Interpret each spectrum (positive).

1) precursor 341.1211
Low abundance (<10%): 157.0473 [C5H10NaO4+] / 139.0000 [C4H4NaO4+] / 157.0836 [C6H14NaO3+] / 139.0733 / 281.1543 / 295.1344
Less abundant (10-30%): 225.0734 [C9H14NaO5+] / 255.0836 [C10H16NaO6+]
Abundant (>30%): 341.1201 [C14H22NaO8+ (precursor)] / 255.0478 [C9H12NaO7+]
Interpretation: Ion C14H22NaO8+, likely [M+Na]+ of C14H22O8; structure open. (p = 0.97). Retention time: 9.0 min.

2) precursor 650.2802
Less abundant (10-30%): 207.0649 [C11H11O4+] / 189.0547 [C11H9O3+] / 441.1512 / 235.0950 / 73.0642 [C4H9O+]
Abundant (>30%): 149.0233 [C8H5O3+] / 117.0545 [C5H9O3+] / 415.1385 [C22H23O8+] / 163.0388 [C9H7O3+] / 217.0860 [C13H13O3+]
Interpretation: Ion C32H44NO13+, likely [M+NH4]+ of C32H40O13; structure open. (p = 0.95). Retention time: 18.3 min.

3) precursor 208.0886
Low abundance (<10%): 130.0652 [C9H8N+] / 144.0809 [C10H10N+] / 143.0730 / 132.0809 / 158.0963
Less abundant (10-30%): 157.0887
Abundant (>30%): 172.1122 [C12H14N+] / 208.0889 [C12H15ClN+ (precursor)]
Interpretation: Ion C12H15ClN+, likely [M+H]+ of C12H14ClN; structure open. (p = 0.96). Retention time: 16.5 min.

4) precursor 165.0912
Low abundance (<10%): 119.0856 [C9H11+] / 147.0807 [C10H11O+] / 137.0963 [C9H13O+] / 91.0541 [C7H7+] / 123.0806 [C8H11O+] / 109.1012 [C8H13+] / 105.0699 [C8H9+] / 137.0600 [C8H9O2+]
Less abundant (10-30%): 109.0284 [C6H5O2+]
Abundant (>30%): 165.0908 [C10H13O2+ (precursor)]
Interpretation: The ion is C10H13O2+. (p = 1.00). Retention time: 10.5 min.

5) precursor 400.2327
Less abundant (10-30%): 203.1432 [C14H19O+] / 199.1481 [C15H19+] / 133.1011 [C10H13+] / 119.0855 [C9H11+] / 105.0697 [C8H9+] / 145.1013 [C11H13+] / 143.0856 [C11H11+]
Abundant (>30%): 161.1325 [C12H17+] / 185.1325 [C14H17+] / 245.1535
Interpretation: Ion C20H34NO7+, likely [M+NH4]+ of C20H30O7; structure open. (p = 0.99). Retention time: 15.9 min.

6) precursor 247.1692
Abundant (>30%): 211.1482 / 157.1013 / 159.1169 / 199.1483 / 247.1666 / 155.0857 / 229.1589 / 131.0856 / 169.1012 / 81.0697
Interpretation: No annotation. Retention time: 13.6 min.

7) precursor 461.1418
Low abundance (<10%): 325.2485
Less abundant (10-30%): 235.0963 [C13H15O4+] / 389.2508 / 149.0233 [C8H5O3+] / 257.1864 / 227.0525 [C8H12NaO6+] / 171.0055
Abundant (>30%): 461.1398 [C21H26NaO10+ (precursor)] / 257.0786 [C13H14NaO4+] / 141.0910 [C8H13O2+]
Interpretation: Ion C21H26NaO10+, likely [M+Na]+ of C21H26O10; structure open. (p = 0.93). Retention time: 12.4 min.

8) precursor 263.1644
Low abundance (<10%): 133.1010 [C10H13+] / 185.1327 [C14H17+] / 159.1170 [C12H15+]
Less abundant (10-30%): 245.1535 [C16H21O2+] / 207.1014 [C12H15O3+] / 203.1433 [C14H19O+] / 161.0962 [C11H13O+] / 189.0911 [C12H13O2+] / 147.0805 [C10H11O+]
Abundant (>30%): 263.1637 [C16H23O3+ (precursor)]
Interpretation: Level 3: related to the [M+H-H2O]+ ion of artemisinin, CC1CCC2C(C)C(=O)OC3OC4(C)CCC1C32OO4, with +CH2 -O (-1.9793 Da). That gives C16H23O3+. The link is tentative. Retention time: 12.0 min.

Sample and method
Source given for the study: environmental samples
Mass spectrometer: Q Exactive
Preparation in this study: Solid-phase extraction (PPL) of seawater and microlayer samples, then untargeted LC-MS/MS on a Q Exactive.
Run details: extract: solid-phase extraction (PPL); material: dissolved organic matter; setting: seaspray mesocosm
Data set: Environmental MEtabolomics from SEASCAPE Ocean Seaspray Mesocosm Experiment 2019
